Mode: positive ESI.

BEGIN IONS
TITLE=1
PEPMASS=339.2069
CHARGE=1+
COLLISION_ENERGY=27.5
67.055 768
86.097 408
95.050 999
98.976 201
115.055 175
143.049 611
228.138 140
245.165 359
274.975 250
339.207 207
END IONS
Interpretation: Ion C21H27N2O2+, likely [M+H]+ of C21H26N2O2; structure open.
Assigned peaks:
- 67.055: C5H7+
- 86.097: C5H12N+
- 95.050: C6H7O+
- 115.055: C9H7+
- 143.049: C10H7O+ (C11H20N2O lost)
- 228.138: C15H18NO+ (C6H9NO lost)
- 245.165: C15H21N2O+ (C6H6O lost)
- 339.207: precursor

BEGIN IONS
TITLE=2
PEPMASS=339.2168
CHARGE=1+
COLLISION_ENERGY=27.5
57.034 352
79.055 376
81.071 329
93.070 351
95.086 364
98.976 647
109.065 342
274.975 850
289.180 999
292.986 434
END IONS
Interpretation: Ion formula C19H31O5+; adduct and structure open.
Assigned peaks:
- 57.034: C3H5O+
- 79.055: C6H7+
- 81.071: C6H9+
- 93.070: C7H9+
- 95.086: C7H11+
- 109.065: C7H9O+
- 289.180: C18H25O3+ (CH6O2 lost)

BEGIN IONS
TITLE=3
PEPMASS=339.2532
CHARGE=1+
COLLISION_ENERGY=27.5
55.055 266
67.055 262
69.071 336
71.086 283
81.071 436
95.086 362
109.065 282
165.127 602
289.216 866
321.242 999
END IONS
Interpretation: Ion C20H35O4+, likely [M+H]+ of C20H34O4; structure open.
Assigned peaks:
- 55.055: C4H7+
- 67.055: C5H7+
- 69.071: C5H9+
- 71.086: C5H11+
- 81.071: C6H9+
- 95.086: C7H11+
- 109.065: C7H9O+
- 165.127: C11H17O+ (C9H18O3 lost)
- 289.216: C19H29O2+ (CH6O2 lost)
- 321.242: C20H33O3+ (H2O lost)

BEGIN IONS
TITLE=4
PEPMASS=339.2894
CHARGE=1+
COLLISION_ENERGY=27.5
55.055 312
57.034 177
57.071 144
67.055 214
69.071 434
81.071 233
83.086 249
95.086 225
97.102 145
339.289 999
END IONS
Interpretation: Ion C21H39O3+, likely [M+H-H2O]+ of C21H40O4; structure open.
Assigned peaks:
- 55.055: C4H7+
- 57.034: C3H5O+
- 57.071: C4H9+
- 67.055: C5H7+
- 69.071: C5H9+
- 81.071: C6H9+
- 83.086: C6H11+
- 95.086: C7H11+
- 97.102: C7H13+
- 339.289: precursor

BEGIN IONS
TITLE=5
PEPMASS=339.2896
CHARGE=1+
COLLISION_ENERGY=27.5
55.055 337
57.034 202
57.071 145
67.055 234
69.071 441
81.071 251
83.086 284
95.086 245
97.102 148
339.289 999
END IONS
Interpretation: Ion C21H39O3+, likely [M+H-H2O]+ of C21H40O4; structure open. Class: Glycerolipids.
Assigned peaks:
- 55.055: C4H7+
- 57.034: C3H5O+
- 57.071: C4H9+
- 67.055: C5H7+
- 69.071: C5H9+
- 81.071: C6H9+
- 83.086: C6H11+
- 95.086: C7H11+
- 97.102: C7H13+
- 339.289: precursor

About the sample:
Study organism: Sagittaria trifolia
Mass spectrometer: Q Exactive
Study: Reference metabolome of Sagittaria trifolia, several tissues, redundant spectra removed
